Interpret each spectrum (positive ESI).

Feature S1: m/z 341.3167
MZ 54.045 INT 4
MZ 55.959 INT 3
MZ 56.002 INT 3
MZ 57.070 INT 4 (C4H9+)
MZ 81.944 INT 4
MZ 83.047 INT 4
MZ 85.076 INT 28 (C4H9N2+)
MZ 86.060 INT 100 (C4H8NO+)
MZ 103.087 INT 30 (C4H11N2O+)
MZ 244.960 INT 4
MZ 281.294 INT 12 (C18H37N2+ (C2H4O2 lost))
MZ 282.278 INT 14 (C18H36NO+ (C2H5NO lost))
MZ 284.910 INT 5
MZ 341.317 INT 15 (precursor)
Result: Likely formula C20H40N2O2 ([M+H]+, ion C20H41N2O2+). It comes off at 493 s.
Structure candidates for C20H40N2O2 [M+H]+, most likely first: CCCCCCCCCCCCCCCC(=O)NCCNC(C)=O (in silico) (20%) | other (80%)

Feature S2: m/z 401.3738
MZ 70.065 INT 30 (C4H8N+)
MZ 88.076 INT 100 (C4H10NO+)
MZ 106.086 INT 9 (C4H12NO2+)
MZ 138.155 INT 7
MZ 293.897 INT 6
MZ 340.321 INT 24 (C21H42NO2+ (C2H7NO lost))
MZ 401.374 INT 56 (precursor)
Result: Likely formula C23H48N2O3 ([M+H]+, ion C23H49N2O3+). It comes off at 450 s.

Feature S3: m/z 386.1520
MZ 91.054 INT 14 (C7H7+)
MZ 122.892 INT 5
MZ 129.063 INT 5
MZ 152.062 INT 10
MZ 233.038 INT 9
MZ 259.002 INT 7
MZ 278.154 INT 8 (C19H20NO+)
MZ 293.701 INT 6
MZ 327.078 INT 100 (C18H16O4P+ (C3H9N lost))
MZ 342.116 INT 8
MZ 369.125 INT 69 (C21H22O4P+ (NH3 lost))
Result: Likely formula C21H21O4P ([M+NH4]+, ion C21H25NO4P+). Likely class: Organic phosphoric acids and derivatives. It comes off at 474 s.
Structure candidates for C21H21O4P [M+NH4]+, most likely first: 2-Isopropylphenyl diphenyl phosphate, CC(C)c1ccccc1OP(=O)(Oc1ccccc1)Oc1ccccc1 (18%) | diphenyl (4-propan-2-ylphenyl) phosphate, CC(C)c1ccc(OP(=O)(Oc2ccccc2)Oc2ccccc2)cc1 (5%) | other (77%)

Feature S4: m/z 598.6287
MZ 58.065 INT 87 (C3H8N+)
MZ 91.054 INT 81 (C7H7+)
MZ 98.103 INT 4
MZ 104.875 INT 3
MZ 108.002 INT 3
MZ 114.112 INT 4
MZ 189.890 INT 4
MZ 268.300 INT 29 (C18H38N+)
MZ 296.331 INT 28 (C20H42N+)
MZ 381.431 INT 4
MZ 451.096 INT 4
MZ 506.565 INT 74 (C35H72N+ (C7H8 lost))
MZ 524.846 INT 4
MZ 598.629 INT 100 (precursor)
Result: Likely formula C42H80N ([M]+, ion C42H80N+). Likely class: Benzene and substituted derivatives. It comes off at 527 s.
Structure candidates for C42H80N [M]+, most likely first: CCCCCCCCCCCCCCCCCC[N+](C)(CCCCCCCCCCCCCCCC)Cc1ccccc1 (in silico) (19%) | benzyl-di(heptadecyl)-methylazanium, CCCCCCCCCCCCCCCCC[N+](C)(CCCCCCCCCCCCCCCCC)Cc1ccccc1 (7%) | other (74%)

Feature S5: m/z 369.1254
MZ 77.039 INT 3
MZ 91.054 INT 13 (C7H7+)
MZ 95.049 INT 7 (C6H7O+)
MZ 105.045 INT 6
MZ 152.062 INT 13 (C12H8+•)
MZ 153.070 INT 14 (C12H9+)
MZ 168.057 INT 3
MZ 215.026 INT 4
MZ 228.092 INT 4
MZ 229.103 INT 3
MZ 233.036 INT 19 (C12H10O3P+)
MZ 251.047 INT 12 (C12H12O4P+)
MZ 327.078 INT 100 (C18H16O4P+ (C3H6 lost))
MZ 369.125 INT 14 (precursor)
Result: Ion formula C21H22O4P+; adduct and structure open. Likely class: Organic phosphoric acids and derivatives. It comes off at 473 s.

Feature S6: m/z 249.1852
MZ 50.040 INT 4
MZ 55.018 INT 6 (C3H3O+)
MZ 57.068 INT 4
MZ 57.070 INT 26 (C4H9+)
MZ 59.049 INT 5 (C3H7O+)
MZ 86.881 INT 5
MZ 99.044 INT 42 (C5H7O2+)
MZ 127.124 INT 5
MZ 137.060 INT 11 (C8H9O2+)
MZ 138.061 INT 5
MZ 193.123 INT 36 (C12H17O2+ (C4H8 lost))
MZ 212.167 INT 5
MZ 249.185 INT 100 (precursor)
Result: Likely formula C16H24O2 ([M+H]+, ion C16H25O2+). It comes off at 442 s.
Structure candidates for C16H24O2 [M+H]+, most likely first: 3',5'-Bis(tert-butyl)-4'-hydroxyacetophenone, CC(=O)c1cc(C(C)(C)C)c(O)c(C(C)(C)C)c1 (28%) | 1-[3-tert-butyl-4-(2-methylpropoxy)phenyl]ethanone, CC(=O)c1ccc(OCC(C)C)c(C(C)(C)C)c1 (12%) | 4-tert-butyl-3-methoxy-2-(3-methylbut-2-enyl)phenol, COc1c(C(C)(C)C)ccc(O)c1CC=C(C)C (4%) | other (56%)

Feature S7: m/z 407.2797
MZ 57.070 INT 11 (C4H9+)
MZ 69.070 INT 24 (C5H9+)
MZ 71.086 INT 17 (C5H11+)
MZ 91.053 INT 6
MZ 149.023 INT 100 (C8H5O3+)
MZ 167.034 INT 11 (C8H7O4+)
MZ 208.132 INT 6
MZ 229.788 INT 6
MZ 239.270 INT 7
Result: Likely formula C24H38O5 ([M+H]+, ion C24H39O5+). Likely class: Benzene and substituted derivatives. It comes off at 498 s.

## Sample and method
Mass spectrometer: Q Exactive
Run type: blank
Title: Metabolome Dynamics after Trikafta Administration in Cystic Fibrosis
